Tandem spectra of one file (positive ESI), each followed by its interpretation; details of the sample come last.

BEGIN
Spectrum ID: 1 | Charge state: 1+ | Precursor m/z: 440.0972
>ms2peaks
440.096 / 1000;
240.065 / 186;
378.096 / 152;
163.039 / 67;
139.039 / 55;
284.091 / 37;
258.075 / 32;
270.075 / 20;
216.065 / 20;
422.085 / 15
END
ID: Ion formula probably C22H18NO9+. RT 1.9 min.
Assigned peaks: m/z 139.039 C7H7O3+; m/z 163.039 C9H7O3+; m/z 216.065 C12H10NO3+; m/z 240.065 C14H10NO3+; m/z 258.075 C14H12NO4+; m/z 270.075 C15H12NO4+; m/z 284.091 C16H14NO4+; m/z 378.096 C21H16NO6+ (loss of CH2O3); m/z 422.085 C22H16NO8+ (loss of H2O); m/z 440.096 C22H18NO9+ precursor

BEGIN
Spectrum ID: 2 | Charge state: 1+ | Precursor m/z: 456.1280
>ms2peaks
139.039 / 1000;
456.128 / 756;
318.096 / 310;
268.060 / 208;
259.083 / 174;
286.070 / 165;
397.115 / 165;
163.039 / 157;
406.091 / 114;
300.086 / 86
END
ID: Ion formula probably C23H22NO9+. RT 1.9 min.
Assigned peaks: m/z 139.039 C7H7O3+; m/z 163.039 C9H7O3+; m/z 259.083 C14H13NO4+•; m/z 268.060 C15H10NO4+; m/z 286.070 C15H12NO5+; m/z 300.086 C16H14NO5+; m/z 318.096 C16H16NO6+; m/z 397.115 C21H19NO7+•; m/z 406.091 C22H16NO7+ (loss of CH6O2); m/z 456.128 C23H22NO9+ precursor

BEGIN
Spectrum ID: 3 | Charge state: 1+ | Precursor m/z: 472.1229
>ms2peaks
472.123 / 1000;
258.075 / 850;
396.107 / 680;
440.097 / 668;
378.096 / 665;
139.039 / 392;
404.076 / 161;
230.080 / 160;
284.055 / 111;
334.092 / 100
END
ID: Ion formula C23H22NO10+; adduct and structure open. Likely class: Flavonoids. RT 1.9 min.
Assigned peaks: m/z 139.039 C7H7O3+; m/z 230.080 C13H12NO3+; m/z 258.075 C14H12NO4+; m/z 284.055 C15H10NO5+; m/z 334.092 C16H16NO7+; m/z 378.096 C21H16NO6+ (loss of C2H6O4); m/z 396.107 C21H18NO7+ (loss of C2H4O3); m/z 404.076 C22H14NO7+ (loss of CH8O3); m/z 440.097 C22H18NO9+ (loss of CH4O); m/z 472.123 C23H22NO10+ precursor

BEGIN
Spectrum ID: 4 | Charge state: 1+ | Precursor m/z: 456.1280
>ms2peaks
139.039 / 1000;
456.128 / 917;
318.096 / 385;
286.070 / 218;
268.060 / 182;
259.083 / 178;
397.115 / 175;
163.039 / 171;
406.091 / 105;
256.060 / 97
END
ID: Ion formula probably C23H22NO9+. RT 2.5 min.
Assigned peaks: m/z 139.039 C7H7O3+; m/z 163.039 C9H7O3+; m/z 256.060 C14H10NO4+; m/z 259.083 C14H13NO4+•; m/z 268.060 C15H10NO4+; m/z 286.070 C15H12NO5+; m/z 318.096 C16H16NO6+; m/z 397.115 C21H19NO7+•; m/z 406.091 C22H16NO7+ (loss of CH6O2); m/z 456.128 C23H22NO9+ precursor

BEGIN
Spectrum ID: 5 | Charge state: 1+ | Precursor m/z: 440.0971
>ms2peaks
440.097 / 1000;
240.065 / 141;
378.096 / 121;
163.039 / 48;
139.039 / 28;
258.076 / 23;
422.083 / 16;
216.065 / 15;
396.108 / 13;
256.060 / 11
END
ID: Ion formula probably C22H18NO9+. RT 3.0 min.
Assigned peaks: m/z 139.039 C7H7O3+; m/z 163.039 C9H7O3+; m/z 216.065 C12H10NO3+; m/z 240.065 C14H10NO3+; m/z 256.060 C14H10NO4+; m/z 258.076 C14H12NO4+; m/z 378.096 C21H16NO6+ (loss of CH2O3); m/z 396.108 C21H18NO7+ (loss of CO2); m/z 440.097 C22H18NO9+ precursor

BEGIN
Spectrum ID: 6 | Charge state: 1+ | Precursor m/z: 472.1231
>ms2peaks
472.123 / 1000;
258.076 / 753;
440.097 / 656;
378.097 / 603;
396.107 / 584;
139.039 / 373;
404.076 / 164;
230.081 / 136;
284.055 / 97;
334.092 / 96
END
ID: Ion formula C23H22NO10+; adduct and structure open. Likely class: Flavonoids. RT 3.2 min.
Assigned peaks: m/z 139.039 C7H7O3+; m/z 230.081 C13H12NO3+; m/z 258.076 C14H12NO4+; m/z 284.055 C15H10NO5+; m/z 334.092 C16H16NO7+; m/z 378.097 C21H16NO6+ (loss of C2H6O4); m/z 396.107 C21H18NO7+ (loss of C2H4O3); m/z 404.076 C22H14NO7+ (loss of CH8O3); m/z 440.097 C22H18NO9+ (loss of CH4O); m/z 472.123 C23H22NO10+ precursor

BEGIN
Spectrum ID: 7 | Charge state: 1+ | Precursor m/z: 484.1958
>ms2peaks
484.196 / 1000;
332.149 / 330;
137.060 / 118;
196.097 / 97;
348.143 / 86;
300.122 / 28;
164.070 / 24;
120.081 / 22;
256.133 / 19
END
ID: Ion formula probably C26H30NO8+. This ion alone may not settle the call. RT 3.6 min.
Assigned peaks: m/z 120.081 C8H10N+; m/z 137.060 C8H9O2+; m/z 164.070 C9H10NO2+; m/z 196.097 C10H14NO3+; m/z 256.133 C16H18NO2+; m/z 300.122 C17H18NO4+; m/z 332.149 C18H22NO5+; m/z 348.143 C18H22NO6+; m/z 484.196 C26H30NO8+ precursor

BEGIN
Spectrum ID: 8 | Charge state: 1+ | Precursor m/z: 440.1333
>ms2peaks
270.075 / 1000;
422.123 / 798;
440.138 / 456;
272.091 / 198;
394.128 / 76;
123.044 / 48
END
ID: Ion formula C23H22NO8+; adduct and structure open. RT 3.7 min.
Assigned peaks: m/z 123.044 C7H7O2+; m/z 270.075 C15H12NO4+; m/z 272.091 C15H14NO4+; m/z 394.128 C22H20NO6+ (loss of CH2O2); m/z 422.123 C23H20NO7+ (loss of H2O); m/z 440.138 C23H22NO8+ precursor

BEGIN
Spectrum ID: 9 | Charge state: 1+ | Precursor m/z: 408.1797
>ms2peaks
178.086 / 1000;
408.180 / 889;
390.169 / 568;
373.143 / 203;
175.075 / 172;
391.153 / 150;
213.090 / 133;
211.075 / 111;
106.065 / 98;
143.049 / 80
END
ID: Ion C24H26NO5+, likely [M+H]+ of C24H25NO5; structure open. Likely class: Isoquinolines and derivatives. RT 3.9 min.
Chance of each structure for C24H25NO5 [M+H]+: COc1cc2c(cc1O)C(Cc1ccc(Oc3cc(CO)ccc3O)cc1)NCC2 (in silico), p=21%; other, p=79%
Assigned peaks: m/z 106.065 C7H8N+; m/z 143.049 C10H7O+; m/z 175.075 C11H11O2+; m/z 178.086 C10H12NO2+; m/z 211.075 C14H11O2+; m/z 213.090 C14H13O2+; m/z 373.143 C24H21O4+ (loss of H2O + NH3); m/z 390.169 C24H24NO4+ (loss of H2O); m/z 391.153 C24H23O5+ (loss of NH3); m/z 408.180 C24H26NO5+ precursor

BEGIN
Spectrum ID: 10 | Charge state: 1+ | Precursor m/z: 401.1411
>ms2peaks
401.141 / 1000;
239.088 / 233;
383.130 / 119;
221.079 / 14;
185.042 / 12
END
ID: Ion C16H26NaO10+, likely [M+Na]+ of C16H26O10; structure open. RT 3.9 min.
Assigned peaks: m/z 185.042 C6H10NaO5+; m/z 221.079 C10H14NaO4+; m/z 239.088 C10H16NaO5+; m/z 383.130 C16H24NaO9+ (loss of H2O); m/z 401.141 C16H26NaO10+ precursor

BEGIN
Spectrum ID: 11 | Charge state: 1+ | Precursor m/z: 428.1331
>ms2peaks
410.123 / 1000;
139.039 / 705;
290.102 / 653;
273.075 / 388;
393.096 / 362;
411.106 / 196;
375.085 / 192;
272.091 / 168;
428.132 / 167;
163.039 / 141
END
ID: Ion C22H22NO8+, likely [M+H]+ of C22H21NO8; structure open. RT 3.9 min.
Assigned peaks: m/z 139.039 C7H7O3+; m/z 163.039 C9H7O3+; m/z 272.091 C15H14NO4+; m/z 273.075 C15H13O5+; m/z 290.102 C15H16NO5+; m/z 375.085 C22H15O6+ (loss of 2 H2O + NH3); m/z 393.096 C22H17O7+ (loss of H2O + NH3); m/z 410.123 C22H20NO7+ (loss of H2O); m/z 411.106 C22H19O8+ (loss of NH3); m/z 428.132 C22H22NO8+ precursor

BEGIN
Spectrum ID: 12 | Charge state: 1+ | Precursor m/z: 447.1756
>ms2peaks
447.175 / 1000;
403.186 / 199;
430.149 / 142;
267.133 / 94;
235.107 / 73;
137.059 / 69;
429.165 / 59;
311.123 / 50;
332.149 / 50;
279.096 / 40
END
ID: Ion formula C22H27N2O8+; adduct and structure open. RT 4.0 min.
Assigned peaks: m/z 137.059 C8H9O2+; m/z 235.107 C12H15N2O3+; m/z 267.133 C13H19N2O4+; m/z 279.096 C13H15N2O5+; m/z 311.123 C14H19N2O6+; m/z 332.149 C18H22NO5+; m/z 403.186 C21H27N2O6+ (loss of CO2); m/z 429.165 C22H25N2O7+ (loss of H2O); m/z 430.149 C22H24NO8+ (loss of NH3); m/z 447.175 C22H27N2O8+ precursor

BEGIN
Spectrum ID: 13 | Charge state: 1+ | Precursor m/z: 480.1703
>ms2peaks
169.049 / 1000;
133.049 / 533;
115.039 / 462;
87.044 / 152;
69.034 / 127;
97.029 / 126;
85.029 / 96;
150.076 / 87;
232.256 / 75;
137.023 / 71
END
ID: Ion C19H30NO13+, likely [M+NH4]+ of C19H26O13; structure open. Likely class: Tannins. RT 4.0 min.
Chance of each structure for C19H26O13 [M+NH4]+: COc1cc(C(=O)OC2OC(CO)C(O)C(O)C2OC2OCC(O)(CO)C2O)ccc1O, p=5%; COc1cc(C(=O)O)ccc1OC1OC(COC2OCC(O)(CO)C2O)C(O)C(O)C1O (in silico), p=4%; COc1cc(C(=O)O)ccc1OC1OC(CO)C(O)C(O)C1OC1OCC(O)(CO)C1O (in silico), p=3%; other, p=88%
Assigned peaks: m/z 69.034 C4H5O+; m/z 85.029 C4H5O2+; m/z 87.044 C4H7O2+; m/z 97.029 C5H5O2+; m/z 115.039 C5H7O3+; m/z 133.049 C5H9O4+; m/z 137.023 C7H5O3+; m/z 150.076 C5H12NO4+; m/z 169.049 C8H9O4+

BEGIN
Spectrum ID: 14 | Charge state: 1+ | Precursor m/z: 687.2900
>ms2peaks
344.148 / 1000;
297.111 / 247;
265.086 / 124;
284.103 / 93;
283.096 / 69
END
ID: Ion formula C38H43N2O10+; adduct and structure open. RT 4.1 min.
Assigned peaks: m/z 265.086 C17H13O3+; m/z 283.096 C17H15O4+; m/z 297.111 C18H17O4+; m/z 344.148 C19H22NO5+

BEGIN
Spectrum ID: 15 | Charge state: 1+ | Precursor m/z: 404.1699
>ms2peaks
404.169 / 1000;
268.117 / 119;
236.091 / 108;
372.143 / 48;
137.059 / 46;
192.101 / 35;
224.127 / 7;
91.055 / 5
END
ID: Ion formula C21H26NO7+; adduct and structure open. RT 4.2 min.
Assigned peaks: m/z 91.055 C7H7+; m/z 137.059 C8H9O2+; m/z 192.101 C11H14NO2+; m/z 224.127 C12H18NO3+; m/z 236.091 C12H14NO4+; m/z 268.117 C13H18NO5+; m/z 372.143 C20H22NO6+ (loss of CH4O); m/z 404.169 C21H26NO7+ precursor

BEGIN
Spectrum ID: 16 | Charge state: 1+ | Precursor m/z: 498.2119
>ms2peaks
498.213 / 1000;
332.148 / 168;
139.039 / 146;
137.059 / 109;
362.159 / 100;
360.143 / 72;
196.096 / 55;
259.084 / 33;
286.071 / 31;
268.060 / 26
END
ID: Ion formula C27H32NO8+; adduct and structure open. RT 4.2 min.
Assigned peaks: m/z 137.059 C8H9O2+; m/z 139.039 C7H7O3+; m/z 196.096 C10H14NO3+; m/z 259.084 C14H13NO4+•; m/z 268.060 C15H10NO4+; m/z 286.071 C15H12NO5+; m/z 332.148 C18H22NO5+; m/z 360.143 C19H22NO6+; m/z 362.159 C19H24NO6+; m/z 498.213 C27H32NO8+ precursor

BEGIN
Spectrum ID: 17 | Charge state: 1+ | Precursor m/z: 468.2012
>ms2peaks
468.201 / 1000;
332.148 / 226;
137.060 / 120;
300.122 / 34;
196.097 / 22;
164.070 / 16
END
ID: Ion formula probably C26H30NO7+. RT 4.3 min.
Assigned peaks: m/z 137.060 C8H9O2+; m/z 164.070 C9H10NO2+; m/z 196.097 C10H14NO3+; m/z 300.122 C17H18NO4+; m/z 332.148 C18H22NO5+; m/z 468.201 C26H30NO7+ precursor

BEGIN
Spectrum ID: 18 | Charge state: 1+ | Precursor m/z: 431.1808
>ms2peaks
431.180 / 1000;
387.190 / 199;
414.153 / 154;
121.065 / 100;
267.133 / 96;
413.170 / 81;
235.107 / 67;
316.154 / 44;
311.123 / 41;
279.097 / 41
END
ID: Ion C22H27N2O7+, likely [M+H]+ of C22H26N2O7; structure open. RT 4.3 min.
Assigned peaks: m/z 121.065 C8H9O+; m/z 235.107 C12H15N2O3+; m/z 267.133 C13H19N2O4+; m/z 279.097 C13H15N2O5+; m/z 311.123 C14H19N2O6+; m/z 316.154 C18H22NO4+; m/z 387.190 C21H27N2O5+ (loss of CO2); m/z 413.170 C22H25N2O6+ (loss of H2O); m/z 414.153 C22H24NO7+ (loss of NH3); m/z 431.180 C22H27N2O7+ precursor

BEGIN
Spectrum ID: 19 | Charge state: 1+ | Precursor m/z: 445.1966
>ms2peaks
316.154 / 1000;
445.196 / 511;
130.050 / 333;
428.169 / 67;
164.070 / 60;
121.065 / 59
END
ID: Ion formula C23H29N2O7+; adduct and structure open. Likely class: Carboxylic acids and derivatives. RT 4.3 min.
Assigned peaks: m/z 121.065 C8H9O+; m/z 130.050 C5H8NO3+; m/z 164.070 C9H10NO2+; m/z 316.154 C18H22NO4+; m/z 428.169 C23H26NO7+ (loss of NH3); m/z 445.196 C23H29N2O7+ precursor

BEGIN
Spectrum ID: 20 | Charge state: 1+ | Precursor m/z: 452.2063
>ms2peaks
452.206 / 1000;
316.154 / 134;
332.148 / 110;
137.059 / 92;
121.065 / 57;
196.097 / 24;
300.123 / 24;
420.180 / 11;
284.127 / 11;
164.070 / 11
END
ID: Ion C26H30NO6+, likely [M+H]+ of C26H29NO6; structure open. RT 4.4 min.
Assigned peaks: m/z 121.065 C8H9O+; m/z 137.059 C8H9O2+; m/z 164.070 C9H10NO2+; m/z 196.097 C10H14NO3+; m/z 284.127 C17H18NO3+; m/z 300.123 C17H18NO4+; m/z 316.154 C18H22NO4+; m/z 332.148 C18H22NO5+; m/z 420.180 C25H26NO5+ (loss of CH4O); m/z 452.206 C26H30NO6+ precursor

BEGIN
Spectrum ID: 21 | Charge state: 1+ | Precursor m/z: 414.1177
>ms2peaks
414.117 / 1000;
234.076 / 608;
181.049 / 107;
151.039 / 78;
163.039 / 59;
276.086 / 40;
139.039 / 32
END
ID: The ion is best explained as C21H20NO8+. RT 4.4 min.
Assigned peaks: m/z 139.039 C7H7O3+; m/z 151.039 C8H7O3+; m/z 163.039 C9H7O3+; m/z 181.049 C9H9O4+; m/z 234.076 C12H12NO4+; m/z 276.086 C14H14NO5+; m/z 414.117 C21H20NO8+ precursor

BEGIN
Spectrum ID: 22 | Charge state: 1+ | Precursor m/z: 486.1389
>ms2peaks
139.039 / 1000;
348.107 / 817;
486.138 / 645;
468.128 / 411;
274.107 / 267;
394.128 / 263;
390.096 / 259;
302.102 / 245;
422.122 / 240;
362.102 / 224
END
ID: Ion formula C24H24NO10+; adduct and structure open. RT 4.4 min.
Assigned peaks: m/z 139.039 C7H7O3+; m/z 274.107 C15H16NO4+; m/z 302.102 C16H16NO5+; m/z 348.107 C17H18NO7+; m/z 362.102 C21H16NO5+; m/z 390.096 C22H16NO6+ (loss of C2H8O4); m/z 394.128 C22H20NO6+ (loss of C2H4O4); m/z 422.122 C23H20NO7+ (loss of CH2O2 + H2O); m/z 468.128 C24H22NO9+ (loss of H2O); m/z 486.138 C24H24NO10+ precursor

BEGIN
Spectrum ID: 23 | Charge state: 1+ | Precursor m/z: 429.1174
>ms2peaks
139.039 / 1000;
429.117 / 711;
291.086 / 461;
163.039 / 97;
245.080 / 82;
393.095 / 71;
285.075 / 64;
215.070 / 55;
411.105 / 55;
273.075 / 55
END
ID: Ion formula C22H21O9+; adduct and structure open. RT 4.7 min.
Assigned peaks: m/z 139.039 C7H7O3+; m/z 163.039 C9H7O3+; m/z 215.070 C13H11O3+; m/z 245.080 C14H13O4+; m/z 273.075 C15H13O5+; m/z 285.075 C16H13O5+; m/z 291.086 C15H15O6+; m/z 393.095 C22H17O7+ (loss of 2 H2O); m/z 429.117 C22H21O9+ precursor

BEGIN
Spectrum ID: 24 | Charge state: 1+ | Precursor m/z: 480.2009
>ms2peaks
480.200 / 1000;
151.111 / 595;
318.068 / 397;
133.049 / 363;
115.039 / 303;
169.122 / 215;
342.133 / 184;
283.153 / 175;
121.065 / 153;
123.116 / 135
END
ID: Formula C27H29NO7 ([M+H]+), rings plus double bonds: 14. No structure assigned. RT 4.7 min.
Assigned peaks: m/z 115.039 C5H7O3+; m/z 121.065 C8H9O+; m/z 123.116 C9H15+; m/z 133.049 C5H9O4+; m/z 151.111 C10H15O+; m/z 169.122 C10H17O2+; m/z 283.153 C15H23O5+; m/z 342.133 C19H20NO5+; m/z 480.200 C27H30NO7+ precursor

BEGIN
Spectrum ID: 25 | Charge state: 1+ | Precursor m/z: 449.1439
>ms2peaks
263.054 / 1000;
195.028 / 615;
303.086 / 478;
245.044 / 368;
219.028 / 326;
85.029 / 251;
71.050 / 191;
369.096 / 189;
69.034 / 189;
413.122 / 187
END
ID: Ion formula C22H25O10+; adduct and structure open. Likely class: Flavonoids. RT 4.8 min.
Assigned peaks: m/z 69.034 C4H5O+; m/z 71.050 C4H7O+; m/z 85.029 C4H5O2+; m/z 195.028 C9H7O5+; m/z 219.028 C11H7O5+; m/z 245.044 C13H9O5+; m/z 263.054 C13H11O6+; m/z 303.086 C16H15O6+; m/z 369.096 C20H17O7+ (loss of C2H8O3); m/z 413.122 C22H21O8+ (loss of 2 H2O)

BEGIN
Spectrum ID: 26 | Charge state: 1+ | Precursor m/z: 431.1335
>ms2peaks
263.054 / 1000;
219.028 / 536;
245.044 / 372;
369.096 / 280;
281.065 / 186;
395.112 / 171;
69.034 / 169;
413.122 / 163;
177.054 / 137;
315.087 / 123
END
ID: Ion formula C22H23O9+; adduct and structure open. Likely class: Flavonoids. RT 4.8 min.
Assigned peaks: m/z 69.034 C4H5O+; m/z 177.054 C10H9O3+; m/z 219.028 C11H7O5+; m/z 245.044 C13H9O5+; m/z 263.054 C13H11O6+; m/z 281.065 C13H13O7+; m/z 315.087 C17H15O6+; m/z 369.096 C20H17O7+ (loss of C2H6O2); m/z 395.112 C22H19O7+ (loss of 2 H2O); m/z 413.122 C22H21O8+ (loss of H2O)

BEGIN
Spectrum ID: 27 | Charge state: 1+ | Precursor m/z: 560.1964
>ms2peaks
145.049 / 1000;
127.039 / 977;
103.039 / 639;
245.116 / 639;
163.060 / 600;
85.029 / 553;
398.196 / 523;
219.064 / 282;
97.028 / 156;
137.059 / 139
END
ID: Ion formula C24H34NO14+; adduct and structure open. Likely class: Saccharolipids. RT 4.8 min.
Assigned peaks: m/z 85.029 C4H5O2+; m/z 97.028 C5H5O2+; m/z 103.039 C4H7O3+; m/z 127.039 C6H7O3+; m/z 137.059 C8H9O2+; m/z 145.049 C6H9O4+; m/z 163.060 C6H11O5+; m/z 219.064 C12H11O4+; m/z 245.116 C15H17O3+

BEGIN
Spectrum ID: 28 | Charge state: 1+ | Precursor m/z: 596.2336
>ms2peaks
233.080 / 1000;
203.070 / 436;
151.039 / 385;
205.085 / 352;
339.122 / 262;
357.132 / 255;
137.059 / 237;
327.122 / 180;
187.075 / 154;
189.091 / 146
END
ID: [M+NH4]+, C28H34O13, COc1cc(C2OCC3(OC(C)=O)C(c4ccc(OC5OC(CO)C(O)C(O)C5O)c(OC)c4)OCC23)ccc1O, 8-Hydroxypinoresinol-acetat [level 2] Regioisomers cannot be ruled out by MS2. Class: Lignan glycosides. RT 4.8 min.
Assigned peaks: m/z 137.059 C8H9O2+; m/z 151.039 C8H7O3+; m/z 187.075 C12H11O2+; m/z 189.091 C12H13O2+; m/z 203.070 C12H11O3+; m/z 205.085 C12H13O3+; m/z 233.080 C13H13O4+; m/z 327.122 C19H19O5+; m/z 339.122 C20H19O5+; m/z 357.132 C20H21O6+

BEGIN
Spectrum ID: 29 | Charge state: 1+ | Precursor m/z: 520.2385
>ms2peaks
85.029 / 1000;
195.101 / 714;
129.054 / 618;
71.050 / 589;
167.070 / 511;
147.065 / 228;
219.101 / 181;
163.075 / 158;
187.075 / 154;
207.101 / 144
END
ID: Ion C23H38NO12+, likely [M+NH4]+ of C23H34O12; structure open. Likely class: Organooxygen compounds. RT 4.9 min.
Chance of each structure for C23H34O12 [M+NH4]+: CC=Cc1cc(OC)c(OC2OC(COC3OC(C)C(O)C(O)C3O)C(O)C(O)C2O)c(OC)c1, p=26%; other, p=74%
Assigned peaks: m/z 71.050 C4H7O+; m/z 85.029 C4H5O2+; m/z 129.054 C6H9O3+; m/z 147.065 C6H11O4+; m/z 163.075 C10H11O2+; m/z 167.070 C9H11O3+; m/z 187.075 C12H11O2+; m/z 195.101 C11H15O3+; m/z 207.101 C12H15O3+; m/z 219.101 C13H15O3+

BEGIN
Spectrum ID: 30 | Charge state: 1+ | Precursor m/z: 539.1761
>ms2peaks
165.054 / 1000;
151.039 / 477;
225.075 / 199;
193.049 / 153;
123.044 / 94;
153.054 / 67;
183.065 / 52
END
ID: Ion formula C25H31O13+; adduct and structure open. Likely class: Prenol lipids. RT 5.0 min.
Chance of each structure: CC=C1C2OC=C(C(=O)OC)C1CC(=O)OCC(c1ccc(O)c(O)c1)OCC1OC(O2)C(O)C(O)C1O as [M+H]+, p=13%; CC=C1C(OC2OC(CO)C(O)C(O)C2O)OC=C(C(=O)OC)C1CC(=O)OCC(O)c1ccc(O)c(O)c1 as [M+H-H2O]+, p=8%; CC=C1C(OC2OC(CO)C(O)C(O)C2O)OC=C(C(=O)OC)C1CC(=O)OC=Cc1ccc(O)c(O)c1 as [M+H]+ (in silico), p=6%; other, p=73%
Assigned peaks: m/z 123.044 C7H7O2+; m/z 151.039 C8H7O3+; m/z 153.054 C8H9O3+; m/z 165.054 C9H9O3+; m/z 183.065 C9H11O4+; m/z 193.049 C10H9O4+; m/z 225.075 C11H13O5+

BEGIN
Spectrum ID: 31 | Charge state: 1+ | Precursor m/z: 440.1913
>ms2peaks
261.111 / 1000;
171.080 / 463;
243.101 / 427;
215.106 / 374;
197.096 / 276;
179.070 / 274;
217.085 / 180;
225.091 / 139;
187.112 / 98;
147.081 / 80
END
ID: Ion C21H30NO9+, likely [M+NH4]+ of C21H26O9; structure open. RT 5.0 min.
Assigned peaks: m/z 147.081 C10H11O+; m/z 171.080 C12H11O+; m/z 179.070 C10H11O3+; m/z 187.112 C13H15O+; m/z 197.096 C14H13O+; m/z 215.106 C14H15O2+; m/z 217.085 C13H13O3+; m/z 225.091 C15H13O2+; m/z 243.101 C15H15O3+; m/z 261.111 C15H17O4+

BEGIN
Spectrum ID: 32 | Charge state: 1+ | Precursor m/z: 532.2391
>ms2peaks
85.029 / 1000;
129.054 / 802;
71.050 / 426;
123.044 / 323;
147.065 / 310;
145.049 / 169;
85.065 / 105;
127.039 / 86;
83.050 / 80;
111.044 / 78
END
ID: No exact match. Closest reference: a known compound, COC(=O)c1ccccc1OC1OC(CO)C(O)C(O)C1OC1OC(C)C(O)C(O)C1O ([M+NH4]+ 478.1919), shifted by +54.0470 (+C4H6). Formula C24H34O12, [M+NH4]+. The scaffold is a hypothesis. RT 5.1 min.
Assigned peaks: m/z 71.050 C4H7O+; m/z 83.050 C5H7O+; m/z 85.029 C4H5O2+; m/z 111.044 C6H7O2+; m/z 127.039 C6H7O3+; m/z 129.054 C6H9O3+; m/z 145.049 C6H9O4+; m/z 147.065 C6H11O4+

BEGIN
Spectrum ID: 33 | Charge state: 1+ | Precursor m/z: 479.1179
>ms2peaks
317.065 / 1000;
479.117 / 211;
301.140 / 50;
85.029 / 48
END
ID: Neutral formula C22H22O12 ([M+H]+); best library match Isorhamnetin-3-O-glucoside, SMILES COc1cc(-c2oc3cc(O)cc(O)c3c(=O)c2OC2OC(CO)C(O)C(O)C2O)ccc1O. Ambiguous: Rhamnetin 3-galactoside (COc1cc(O)c2c(=O)c(OC3OC(CO)C(O)C(O)C3O)c(-c3ccc(O)c(O)c3)oc2c1) fits too. Belongs to Phenylpropanoids and polyketides > Flavonoids. RT 5.2 min.
Assigned peaks: m/z 85.029 C4H5O2+; m/z 317.065 C16H13O7+; m/z 479.117 C22H23O12+ precursor

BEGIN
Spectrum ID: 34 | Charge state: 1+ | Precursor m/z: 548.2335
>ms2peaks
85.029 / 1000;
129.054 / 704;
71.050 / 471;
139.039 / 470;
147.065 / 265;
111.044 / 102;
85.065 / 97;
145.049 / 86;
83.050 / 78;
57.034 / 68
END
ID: Ion C24H38NO13+, likely [M+NH4]+ of C24H34O13; structure open. RT 5.2 min.
Assigned peaks: m/z 57.034 C3H5O+; m/z 71.050 C4H7O+; m/z 83.050 C5H7O+; m/z 85.029 C4H5O2+; m/z 85.065 C5H9O+; m/z 111.044 C6H7O2+; m/z 129.054 C6H9O3+; m/z 139.039 C7H7O3+; m/z 145.049 C6H9O4+; m/z 147.065 C6H11O4+

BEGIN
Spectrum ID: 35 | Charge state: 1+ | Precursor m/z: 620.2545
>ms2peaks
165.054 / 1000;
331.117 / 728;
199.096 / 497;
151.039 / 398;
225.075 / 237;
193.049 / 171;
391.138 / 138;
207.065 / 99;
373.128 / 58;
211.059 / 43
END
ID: Ion C27H42NO15+, likely [M+NH4]+ of C27H38O15; structure open. Likely class: Prenol lipids. RT 5.3 min.
Chance of each structure for C27H38O15 [M+NH4]+: CC=C1C(OC2OC(CO)C(O)C(O)C2O)OC=C(C(=O)OC)C1CC(=O)OCC(C(=O)O)C1CCC(C)C1C(=O)O, p=38%; other, p=62%
Assigned peaks: m/z 151.039 C8H7O3+; m/z 165.054 C9H9O3+; m/z 193.049 C10H9O4+; m/z 199.096 C10H15O4+; m/z 207.065 C11H11O4+; m/z 211.059 C10H11O5+; m/z 225.075 C11H13O5+; m/z 331.117 C18H19O6+

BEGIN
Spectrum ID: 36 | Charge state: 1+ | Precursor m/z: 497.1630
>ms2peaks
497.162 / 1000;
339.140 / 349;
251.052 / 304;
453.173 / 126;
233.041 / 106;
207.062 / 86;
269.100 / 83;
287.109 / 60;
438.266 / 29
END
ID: Ion C21H30NaO12+, likely [M+Na]+ of C21H30O12; structure open. RT 5.4 min.
Assigned peaks: m/z 207.062 C9H12NaO4+; m/z 233.041 C10H10NaO5+; m/z 251.052 C10H12NaO6+; m/z 269.100 C11H18NaO6+; m/z 287.109 C11H20NaO7+; m/z 339.140 C15H24NaO7+; m/z 453.173 C20H30NaO10+ (loss of CO2); m/z 497.162 C21H30NaO12+ precursor

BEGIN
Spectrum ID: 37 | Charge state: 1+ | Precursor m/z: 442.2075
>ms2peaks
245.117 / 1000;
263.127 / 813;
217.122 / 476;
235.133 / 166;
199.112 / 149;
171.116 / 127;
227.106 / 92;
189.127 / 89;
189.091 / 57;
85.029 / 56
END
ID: Ion C21H32NO9+, likely [M+NH4]+ of C21H28O9; structure open. RT 5.5 min.
Assigned peaks: m/z 85.029 C4H5O2+; m/z 171.116 C13H15+; m/z 189.091 C12H13O2+; m/z 189.127 C13H17O+; m/z 199.112 C14H15O+; m/z 217.122 C14H17O2+; m/z 227.106 C15H15O2+; m/z 235.133 C14H19O3+; m/z 245.117 C15H17O3+; m/z 263.127 C15H19O4+

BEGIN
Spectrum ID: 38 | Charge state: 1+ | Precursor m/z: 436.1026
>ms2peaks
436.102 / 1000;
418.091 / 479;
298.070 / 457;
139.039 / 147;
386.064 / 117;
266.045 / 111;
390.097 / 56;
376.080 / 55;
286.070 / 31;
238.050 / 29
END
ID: Ion formula probably C23H18NO8+. Likely class: Benzopyrans. RT 5.6 min.
Assigned peaks: m/z 139.039 C7H7O3+; m/z 238.050 C14H8NO3+; m/z 266.045 C15H8NO4+; m/z 286.070 C15H12NO5+; m/z 298.070 C16H12NO5+; m/z 376.080 C21H14NO6+ (loss of C2H4O2); m/z 386.064 C22H12NO6+ (loss of CH6O2); m/z 390.097 C22H16NO6+ (loss of CH2O2); m/z 418.091 C23H16NO7+ (loss of H2O); m/z 436.102 C23H18NO8+ precursor

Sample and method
Sample origin: Neolitsea sericea
Acquired on: Orbitrap Fusion
Study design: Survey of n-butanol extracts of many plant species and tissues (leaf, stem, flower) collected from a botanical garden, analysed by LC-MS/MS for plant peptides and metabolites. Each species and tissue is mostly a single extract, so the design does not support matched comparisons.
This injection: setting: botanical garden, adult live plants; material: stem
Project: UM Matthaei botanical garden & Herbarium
Keywords: Plant peptides
